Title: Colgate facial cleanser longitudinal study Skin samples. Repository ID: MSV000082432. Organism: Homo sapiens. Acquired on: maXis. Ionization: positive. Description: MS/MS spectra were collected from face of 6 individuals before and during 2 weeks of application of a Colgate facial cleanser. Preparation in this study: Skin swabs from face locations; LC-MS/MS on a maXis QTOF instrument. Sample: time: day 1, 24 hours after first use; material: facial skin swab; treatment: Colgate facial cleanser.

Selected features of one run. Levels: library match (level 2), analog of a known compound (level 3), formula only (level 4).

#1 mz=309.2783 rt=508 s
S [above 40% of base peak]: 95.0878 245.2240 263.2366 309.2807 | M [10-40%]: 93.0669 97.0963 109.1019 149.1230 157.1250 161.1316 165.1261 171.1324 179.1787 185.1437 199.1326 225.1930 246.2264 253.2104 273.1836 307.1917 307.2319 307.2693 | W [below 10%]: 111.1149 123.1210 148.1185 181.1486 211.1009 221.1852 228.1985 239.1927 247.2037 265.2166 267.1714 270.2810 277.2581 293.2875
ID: Composition C20H37O2+; not identified further. Confidence 0.97.
Annotated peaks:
- m/z 109.1019 C8H13+
- m/z 161.1316 C12H17+
- m/z 165.1261 C11H17O+
- m/z 179.1787 C13H23+
- m/z 245.2240 C18H29+ loss of C2H8O2
- m/z 247.2037 C17H27O+ loss of C3H10O
- m/z 263.2366 C18H31O+ loss of C2H6O
- m/z 265.2166 C17H29O2+ loss of C3H8
- m/z 309.2807 precursor

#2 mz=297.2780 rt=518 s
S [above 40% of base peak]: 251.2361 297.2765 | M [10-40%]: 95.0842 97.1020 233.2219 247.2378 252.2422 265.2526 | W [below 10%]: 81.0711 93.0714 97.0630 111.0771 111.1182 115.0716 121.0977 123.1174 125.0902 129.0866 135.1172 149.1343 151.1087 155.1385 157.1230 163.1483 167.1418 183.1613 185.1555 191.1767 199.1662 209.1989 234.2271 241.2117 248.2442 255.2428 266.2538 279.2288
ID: Composition C19H37O2+; not identified further. Class: Fatty Acyls. Confidence 0.99.
Annotated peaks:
- m/z 95.0842 C7H11+
- m/z 97.1020 C7H13+
- m/z 123.1174 C9H15+
- m/z 135.1172 C10H15+
- m/z 157.1230 C9H17O2+
- m/z 163.1483 C12H19+
- m/z 167.1418 C11H19O+
- m/z 251.2361 C17H31O+ loss of C2H6O
- m/z 265.2526 C18H33O+ loss of CH4O
- m/z 297.2765 precursor

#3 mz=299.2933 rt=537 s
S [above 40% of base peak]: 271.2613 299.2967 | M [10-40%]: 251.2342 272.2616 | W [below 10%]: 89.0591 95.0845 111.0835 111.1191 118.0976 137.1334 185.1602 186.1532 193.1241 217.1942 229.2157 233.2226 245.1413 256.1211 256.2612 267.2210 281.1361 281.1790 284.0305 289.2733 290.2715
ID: Ion C19H39O2+, likely [M+H]+ of C19H38O2; structure open. Class: Fatty Acyls. Confidence 0.94.
Annotated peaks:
- m/z 95.0845 C7H11+
- m/z 137.1334 C10H17+
- m/z 229.2157 C14H29O2+ loss of C5H10
- m/z 271.2613 C17H35O2+ loss of C2H4
- m/z 299.2967 precursor
Structure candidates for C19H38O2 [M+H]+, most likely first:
- Ethyl heptadecanoate, CCCCCCCCCCCCCCCCC(=O)OCC (38%)
- something else (62%)

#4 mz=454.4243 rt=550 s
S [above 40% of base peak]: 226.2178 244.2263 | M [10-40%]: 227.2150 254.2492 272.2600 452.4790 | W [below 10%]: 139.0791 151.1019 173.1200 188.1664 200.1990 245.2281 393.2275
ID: Ion C28H56NO3+, likely [M+H]+ of C28H55NO3; structure open. Class: Fatty Acyls. Confidence 0.98.
Annotated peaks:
- m/z 226.2178 C14H28NO+
- m/z 244.2263 C14H30NO2+
- m/z 254.2492 C16H32NO+
- m/z 272.2600 C16H34NO2+
Structure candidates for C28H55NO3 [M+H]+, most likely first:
- CCCCCCCCCCCCCC(=O)OCCNC(=O)CCCCCCCCCCC (in silico) (16%)
- N-dodecanoyl-N-(2-hydroxyethyl)tetradecanamide, CCCCCCCCCCCCCC(=O)N(CCO)C(=O)CCCCCCCCCCC (4%)
- something else (80%)

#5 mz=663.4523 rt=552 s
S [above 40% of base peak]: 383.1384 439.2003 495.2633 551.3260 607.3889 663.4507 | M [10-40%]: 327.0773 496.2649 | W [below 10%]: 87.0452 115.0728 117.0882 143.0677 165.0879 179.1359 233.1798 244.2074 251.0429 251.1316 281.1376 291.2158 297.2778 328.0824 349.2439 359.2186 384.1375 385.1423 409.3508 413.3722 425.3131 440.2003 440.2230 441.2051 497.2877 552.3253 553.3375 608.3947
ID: Level 3: C42H63O4P | [M+H]+ | Tris(2,4-di-tert-butylphenyl)phosphate or isomer | CC(C)(C)c1ccc(OP(=O)(Oc2ccc(C(C)(C)C)cc2C(C)(C)C)Oc2ccc(C(C)(C)C)cc2C(C)(C)C)c(C(C)(C)C)c1. Belongs to Organic acids and derivatives / Organic phosphoric acids and derivatives.
Annotated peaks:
- m/z 383.1384 C22H24O4P+
- m/z 439.2003 C26H32O4P+
- m/z 495.2633 C30H40O4P+
- m/z 551.3260 C34H48O4P+
- m/z 607.3889 C38H56O4P+ loss of C4H8
- m/z 663.4507 precursor

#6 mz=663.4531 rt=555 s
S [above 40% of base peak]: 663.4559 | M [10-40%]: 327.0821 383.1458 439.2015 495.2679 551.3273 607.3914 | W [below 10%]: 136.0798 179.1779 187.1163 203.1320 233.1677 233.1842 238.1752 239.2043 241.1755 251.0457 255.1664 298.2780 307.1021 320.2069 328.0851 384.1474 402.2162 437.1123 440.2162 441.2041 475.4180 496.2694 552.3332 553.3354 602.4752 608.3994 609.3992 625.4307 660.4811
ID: [M+H]+ of C42H63O4P. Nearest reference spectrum Tris(2,4-di-tert-butylphenyl)phosphate, CC(C)(C)c1ccc(OP(=O)(Oc2ccc(C(C)(C)C)cc2C(C)(C)C)Oc2ccc(C(C)(C)C)cc2C(C)(C)C)c(C(C)(C)C)c1; the fit is partial, so an isomer is as likely. Belongs to Organic acids and derivatives / Organic phosphoric acids and derivatives.
Annotated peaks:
- m/z 439.2015 C26H32O4P+
- m/z 495.2679 C30H40O4P+
- m/z 551.3273 C34H48O4P+
- m/z 607.3914 C38H56O4P+ loss of C4H8
- m/z 663.4559 precursor

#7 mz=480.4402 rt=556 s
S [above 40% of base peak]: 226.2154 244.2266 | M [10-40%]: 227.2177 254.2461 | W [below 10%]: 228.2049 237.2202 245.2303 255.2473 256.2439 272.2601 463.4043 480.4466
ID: Composition C30H58NO3+; not identified further. Confidence 0.98.
Annotated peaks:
- m/z 226.2154 C14H28NO+
- m/z 237.2202 C16H29O+
- m/z 244.2266 C14H30NO2+
- m/z 254.2461 C16H32NO+

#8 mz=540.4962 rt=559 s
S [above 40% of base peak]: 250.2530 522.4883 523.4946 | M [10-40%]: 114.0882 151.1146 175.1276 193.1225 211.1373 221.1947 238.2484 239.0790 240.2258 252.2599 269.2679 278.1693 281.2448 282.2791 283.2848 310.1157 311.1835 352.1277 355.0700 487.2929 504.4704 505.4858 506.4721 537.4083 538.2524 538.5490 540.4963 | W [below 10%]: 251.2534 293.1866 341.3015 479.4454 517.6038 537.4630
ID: Composition C33H66NO4+; not identified further. Confidence 0.99.
Annotated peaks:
- m/z 193.1225 C12H17O2+
- m/z 250.2530 C17H32N+
- m/z 281.2448 C18H33O2+
- m/z 282.2791 C18H36NO+
- m/z 479.4454 C31H59O3+ loss of C2H7NO
- m/z 522.4883 C33H64NO3+ loss of H2O
- m/z 540.4963 precursor

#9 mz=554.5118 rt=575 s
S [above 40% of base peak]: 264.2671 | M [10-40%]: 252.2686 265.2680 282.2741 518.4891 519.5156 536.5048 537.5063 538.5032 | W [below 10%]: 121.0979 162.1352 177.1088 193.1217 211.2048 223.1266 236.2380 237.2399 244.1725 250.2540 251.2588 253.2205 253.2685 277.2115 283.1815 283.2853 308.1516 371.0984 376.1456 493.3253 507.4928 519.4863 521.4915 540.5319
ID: Ion C34H68NO4+, likely [M+H]+ of C34H67NO4; structure open. Class: Organooxygen compounds. Confidence 0.93.
Annotated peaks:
- m/z 193.1217 C12H17O2+
- m/z 211.2048 C14H27O+
- m/z 236.2380 C16H30N+
- m/z 250.2540 C17H32N+
- m/z 252.2686 C17H34N+
- m/z 264.2671 C18H34N+
- m/z 518.4891 C34H64NO2+ loss of 2 H2O
- m/z 536.5048 C34H66NO3+ loss of H2O
